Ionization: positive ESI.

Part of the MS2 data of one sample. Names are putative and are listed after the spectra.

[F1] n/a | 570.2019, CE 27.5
53.039 37
55.019 43 C3H3O+
69.034 83 C4H5O+
71.050 45 C4H7O+
81.034 240 C5H5O+
85.029 46 C4H5O2+
97.029 121 C5H5O2+
99.044 266 C5H7O2+
103.039 27
109.029 707 C6H5O2+
115.039 127 C5H7O3+
127.039 999 C6H7O3+
145.049 44 C6H9O4+
169.049 141 C8H9O4+
187.060 415 C8H11O5+
211.169 21
229.070 206 C10H13O6+
229.179 72 C13H25O3+
247.081 368 C10H15O7+
289.092 29
[F2] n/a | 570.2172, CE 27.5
57.034 49 C3H5O+
69.034 28
71.050 382 C4H7O+
73.029 26
75.045 30
81.070 28
83.050 47 C5H7O+
85.029 576 C4H5O2+
91.055 999 C7H7+
97.029 44 C5H5O2+
107.086 24
109.102 27
111.044 29
121.028 63 C7H5O2+
121.065 96 C8H9O+
127.039 31
129.055 259 C6H9O3+
147.044 25
147.065 160 C6H11O4+
177.055 38
193.085 36
245.080 49 C14H13O4+
[F3] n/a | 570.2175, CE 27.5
57.034 78 C3H5O+
69.034 25
71.050 518 C4H7O+
73.029 21
75.045 40 C3H7O2+
83.050 49 C5H7O+
85.029 751 C4H5O2+
91.055 999 C7H7+
97.029 46 C5H5O2+
105.070 41 C8H9+
111.044 32
121.029 50 C7H5O2+
127.039 28
129.055 351 C6H9O3+
133.065 41 C9H9O+
147.065 189 C6H11O4+
164.092 45 C6H14NO4+
165.091 22
193.086 208 C11H13O3+
245.081 50 C14H13O4+
[F4] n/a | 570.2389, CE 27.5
79.055 37
81.034 49 C5H5O+
85.029 70 C4H5O2+
103.055 82 C8H7+
105.070 91 C8H9+
107.049 540 C7H7O+
115.055 35
121.065 40 C8H9O+
124.076 41
131.049 51 C9H7O+
133.065 78 C9H9O+
135.080 200 C9H11O+
149.060 34
161.060 126 C10H9O2+
163.075 741 C10H11O2+
167.070 399 C9H11O3+
181.086 47 C10H13O3+
193.086 110 C11H13O3+
195.102 999 C11H15O3+
211.096 63 C11H15O4+
291.122 50 C16H19O5+
373.149 66 C17H25O9+
[F5] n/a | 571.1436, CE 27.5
65.039 26
69.034 27
81.034 75 C5H5O+
85.029 43 C4H5O2+
95.050 53 C6H7O+
97.029 66 C5H5O2+
109.029 40 C6H5O2+
111.044 27
121.028 999 C7H5O2+
127.039 24
139.039 169 C7H7O3+
153.018 193 C7H5O4+
163.039 51 C9H7O3+
171.029 115 C7H7O5+
184.073 35
195.029 94 C9H7O5+
261.039 25
265.070 119 C13H13O6+
283.081 52 C13H15O7+
289.070 175 C15H13O6+
331.081 34
397.091 36
[F6] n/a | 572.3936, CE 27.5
60.045 92
67.055 74 C5H7+
69.071 102 C5H9+
79.055 35 C6H7+
81.070 120 C6H9+
93.070 59 C7H9+
95.086 142 C7H11+
105.070 65 C8H9+
107.086 82 C8H11+
109.101 145 C8H13+
119.086 51 C9H11+
121.101 57 C9H13+
123.117 39 C9H15+
131.085 44 C10H11+
133.101 42 C10H13+
143.085 52 C11H11+
145.101 59 C11H13+
157.101 51 C12H13+
159.117 37 C12H15+
169.101 39 C13H13+
171.117 39 C13H15+
572.394 999 precursor
[F7] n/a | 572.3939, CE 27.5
60.045 76
67.055 74 C5H7+
69.071 88 C5H9+
81.070 96 C6H9+
93.070 45 C7H9+
95.086 107 C7H11+
105.070 57 C8H9+
107.086 63 C8H11+
109.101 132 C8H13+
119.086 41 C9H11+
121.101 47 C9H13+
123.117 29 C9H15+
131.086 34 C10H11+
133.101 35 C10H13+
145.101 42 C11H13+
157.101 40 C12H13+
159.117 31 C12H15+
163.148 29 C12H19+
169.101 30 C13H13+
171.117 34 C13H15+
383.242 28
572.394 999 precursor
[F8] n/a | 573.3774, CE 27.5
55.055 334 C4H7+
67.055 797 C5H7+
69.071 257 C5H9+
79.055 999 C6H7+
81.070 911 C6H9+
91.055 861 C7H7+
93.070 850 C7H9+
95.049 285 C6H7O+
95.086 470 C7H11+
97.065 294 C6H9O+
105.070 732 C8H9+
107.086 445 C8H11+
119.086 503 C9H11+
133.101 344 C10H13+
145.101 289 C11H13+
147.117 464 C11H15+
171.116 262 C13H15+
275.200 962 C18H27O2+
281.174 609 C16H25O4+
349.237 438 C21H33O4+
555.367 610 C34H51O6+ loss of H2O
573.380 289 precursor

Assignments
F1 (570.2019): The ion is C22H36NO16+. Class: Carboxylic acids and derivatives. (p = 0.99)
F2 (570.2172): C26H36NO13+; most likely C26H32O13 as [M+NH4]+. No structure assigned.
Chance of each structure for C26H32O13 [M+NH4]+: benzyl 2-neohesperidosyloxy-6-hydroxybenzoate, CC1OC(OC2C(Oc3cccc(O)c3C(=O)OCc3ccccc3)OC(CO)C(O)C2O)C(O)C(O)C1O 0.07; CC1OC(OCC2OC(Oc3ccc(C(=O)OCc4ccccc4)c(O)c3)C(O)C(O)C2O)C(O)C(O)C1O (in silico) 0.04; CC1OC(OC2C(O)C(CO)OC(Oc3cccc(O)c3C(=O)OCc3ccccc3)C2O)C(O)C(O)C1O 0.03; CC1OC(OCC2OC(Oc3ccc(O)cc3C(=O)OCc3ccccc3)C(O)C(O)C2O)C(O)C(O)C1O (in silico) 0.03; other 0.83
F3 (570.2175): C26H36NO13+; most likely C26H32O13 as [M+NH4]+. No structure assigned. (p = 0.99).
Chance of each structure for C26H32O13 [M+NH4]+: benzyl 2-neohesperidosyloxy-6-hydroxybenzoate, CC1OC(OC2C(Oc3cccc(O)c3C(=O)OCc3ccccc3)OC(CO)C(O)C2O)C(O)C(O)C1O 0.07; CC1OC(OCC2OC(Oc3ccc(C(=O)OCc4ccccc4)c(O)c3)C(O)C(O)C2O)C(O)C(O)C1O (in silico) 0.04; CC1OC(OC2C(O)C(CO)OC(Oc3cccc(O)c3C(=O)OCc3ccccc3)C2O)C(O)C(O)C1O 0.03; CC1OC(OCC2OC(Oc3ccc(O)cc3C(=O)OCc3ccccc3)C(O)C(O)C2O)C(O)C(O)C1O (in silico) 0.03; other 0.83
F4 (570.2389): C23H40NO15+; most likely C23H36O15 as [M+NH4]+. No structure assigned. (p = 0.99)
F5 (571.1436): Tentative composition C28H27O13+.
F6 (572.3936): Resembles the [M+H]+ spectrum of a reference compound (C=C(C)C1CCC2(C(=O)OCC(N)(CO)CO)CCC3(C)C(CCC4C5(C)CCC(OC(C)=O)C(C)(C)C5CCC43C)C12, m/z 602.4415); the precursor differs by -C2H6. Likely C34H53NO6, observed as [M+H]+. The link is tentative.
F7 (572.3939): Level 3: related to the [M+H]+ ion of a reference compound, C=C(C)C1CCC2(C(=O)OCC(N)(CO)CO)CCC3(C)C(CCC4C5(C)CCC(OC(C)=O)C(C)(C)C5CCC43C)C12, with -C2H6 (-30.0470 Da). Ion C34H54NO6+, neutral C34H53NO6. Treat the relationship as a lead only.
F8 (573.3774): The ion is C34H53O7+. (p = 0.95)
